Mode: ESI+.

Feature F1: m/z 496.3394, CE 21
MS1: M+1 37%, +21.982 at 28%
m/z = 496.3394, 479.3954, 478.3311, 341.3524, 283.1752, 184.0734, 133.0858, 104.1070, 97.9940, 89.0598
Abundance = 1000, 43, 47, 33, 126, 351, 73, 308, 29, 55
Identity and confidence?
LPC 16:0, C24H50NO7P, [M+H]+; lysophosphatidylcholine by its class-specific fragments. Retention time: 5.0 min.
Peak formulas, by exact mass: 104.1070 = C5H14NO+; 184.0734 = C5H15NO4P+; 496.3394 = precursor

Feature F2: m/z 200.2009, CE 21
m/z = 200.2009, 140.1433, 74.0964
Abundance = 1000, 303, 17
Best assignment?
C12H26NO+; most likely C12H25NO as [M+H]+. No structure assigned. (p = 0.76). Retention time: 5.0 min.
Peak formulas, by exact mass: 74.0964 = C4H12N+; 140.1433 = C9H18N+; 200.2009 = precursor

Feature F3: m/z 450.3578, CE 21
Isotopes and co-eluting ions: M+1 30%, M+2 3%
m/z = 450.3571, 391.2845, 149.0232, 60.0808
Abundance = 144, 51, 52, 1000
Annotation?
Ion formula C27H48NO4+; adduct and structure open. (p = 0.97). Retention time: 5.1 min.
Peak formulas, by exact mass: 60.0808 = C3H10N+; 149.0232 = C8H5O3+; 391.2845 = C24H39O4+; 450.3571 = precursor

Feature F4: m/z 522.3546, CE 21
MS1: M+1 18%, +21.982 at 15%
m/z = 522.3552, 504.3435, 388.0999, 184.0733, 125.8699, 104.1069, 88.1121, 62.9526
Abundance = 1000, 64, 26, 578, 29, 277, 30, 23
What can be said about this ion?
[M+H]+ of LPC 18:1, C26H52NO7P (rule-based lipid annotation). Retention time: 5.1 min.
Peak formulas, by exact mass: 88.1121 = C5H14N+; 104.1069 = C5H14NO+; 184.0733 = C5H15NO4P+; 504.3435 = C26H51NO6P+; 522.3552 = precursor

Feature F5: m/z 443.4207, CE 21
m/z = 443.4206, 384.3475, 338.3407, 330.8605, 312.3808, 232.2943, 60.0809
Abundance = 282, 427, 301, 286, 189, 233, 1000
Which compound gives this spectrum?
Ion formula C26H55N2O3+; adduct and structure open. (p = 0.96). Retention time: 5.1 min.
Peak formulas, by exact mass: 60.0809 = C3H10N+; 338.3407 = C22H44NO+; 384.3475 = C23H46NO3+; 443.4206 = precursor

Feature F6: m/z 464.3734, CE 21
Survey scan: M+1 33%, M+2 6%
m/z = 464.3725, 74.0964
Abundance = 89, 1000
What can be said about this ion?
Best ion formula, uncertain: C28H50NO4+. (p = 0.78). Retention time: 5.1 min.
Peak formulas, by exact mass: 74.0964 = C4H12N+; 464.3725 = precursor

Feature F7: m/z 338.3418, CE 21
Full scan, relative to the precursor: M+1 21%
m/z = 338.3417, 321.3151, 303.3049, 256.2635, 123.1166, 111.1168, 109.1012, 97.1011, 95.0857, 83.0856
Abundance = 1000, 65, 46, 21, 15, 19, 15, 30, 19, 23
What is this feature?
Ion formula C22H44NO+; adduct and structure open. Class: Fatty Acyls. (p = 1.00). Retention time: 5.1 min.
Peak formulas, by exact mass: 83.0856 = C6H11+; 95.0857 = C7H11+; 97.1011 = C7H13+; 109.1012 = C8H13+; 111.1168 = C8H15+; 123.1166 = C9H15+; 256.2635 = C16H34NO+; 303.3049 = C22H39+; 321.3151 = C22H41O+; 338.3417 = precursor

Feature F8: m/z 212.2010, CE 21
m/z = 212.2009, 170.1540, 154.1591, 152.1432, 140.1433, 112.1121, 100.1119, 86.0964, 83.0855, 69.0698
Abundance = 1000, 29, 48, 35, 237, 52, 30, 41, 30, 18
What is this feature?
Ion formula C13H26NO+; adduct and structure open. (p = 0.99). Retention time: 5.1 min.
Peak formulas, by exact mass: 69.0698 = C5H9+; 83.0855 = C6H11+; 86.0964 = C5H12N+; 100.1119 = C6H14N+; 112.1121 = C7H14N+; 140.1433 = C9H18N+; 152.1432 = C10H18N+; 154.1591 = C10H20N+; 170.1540 = C10H20NO+; 212.2009 = precursor

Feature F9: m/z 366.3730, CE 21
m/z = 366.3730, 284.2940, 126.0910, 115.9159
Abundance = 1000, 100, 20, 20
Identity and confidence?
Ion formula C24H48NO+; adduct and structure open. (p = 0.94). Retention time: 5.1 min.
Peak formulas, by exact mass: 126.0910 = C7H12NO+; 284.2940 = C18H38NO+; 366.3730 = precursor
Ranked candidates for C24H47NO [M+H]+: N-cyclohexyloctadecanamide, CCCCCCCCCCCCCCCCCC(=O)NC1CCCCC1: 0.08; N-cyclohexyl-7-ethyl-2-pentylundecanamide, CCCCCC(CCCCC(CC)CCCC)C(=O)NC1CCCCC1: 0.04; other: 0.88

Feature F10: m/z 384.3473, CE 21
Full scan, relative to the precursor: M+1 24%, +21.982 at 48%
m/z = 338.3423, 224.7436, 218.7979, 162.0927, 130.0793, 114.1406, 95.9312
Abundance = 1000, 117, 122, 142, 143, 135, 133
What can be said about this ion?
Ion formula C23H46NO3+; adduct and structure open. (p = 0.97). Retention time: 5.1 min.
Peak formulas, by exact mass: 338.3423 = C22H44NO+

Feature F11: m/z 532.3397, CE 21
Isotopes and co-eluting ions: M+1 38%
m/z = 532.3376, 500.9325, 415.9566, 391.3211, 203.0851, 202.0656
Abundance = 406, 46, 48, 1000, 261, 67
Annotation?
lysophosphatidylethanolamine; LPE 22:3; C27H50NO7P; [M+H]+. The chain is known only by its carbons and double bonds. Retention time: 5.1 min.
Peak formulas, by exact mass: 202.0656 = C15H8N+; 203.0851 = C16H11+; 391.3211 = C25H43O3+; 532.3376 = precursor

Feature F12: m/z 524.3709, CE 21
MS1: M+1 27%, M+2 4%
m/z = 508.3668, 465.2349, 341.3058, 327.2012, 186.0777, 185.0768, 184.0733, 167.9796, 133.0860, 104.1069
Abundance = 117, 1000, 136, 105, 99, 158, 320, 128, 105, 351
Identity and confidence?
Fragments are those of a lysophosphatidylcholine. Mass fits LPC 18:0, C26H54NO7P, as [M+H]+. Retention time: 5.1 min.
Peak formulas, by exact mass: 104.1069 = C5H14NO+; 184.0733 = C5H15NO4P+; 341.3058 = C21H41O3+

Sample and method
Organism or sample type: Homo sapiens; human cytomegalovirus
MS platform: Thermo Orbitrap Exploris 240
Study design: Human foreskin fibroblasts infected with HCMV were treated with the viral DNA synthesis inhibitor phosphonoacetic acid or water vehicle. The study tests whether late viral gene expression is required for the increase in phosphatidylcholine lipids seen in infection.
This injection: strain: primary human foreskin fibroblasts (HFF); method: positive mode, reversed phase C18; time: 72 hours post infection; material: cultured primary fibroblast cells; dose: 100 ug/mL; treatment: HCMV infection with phosphonoacetic acid
Dataset: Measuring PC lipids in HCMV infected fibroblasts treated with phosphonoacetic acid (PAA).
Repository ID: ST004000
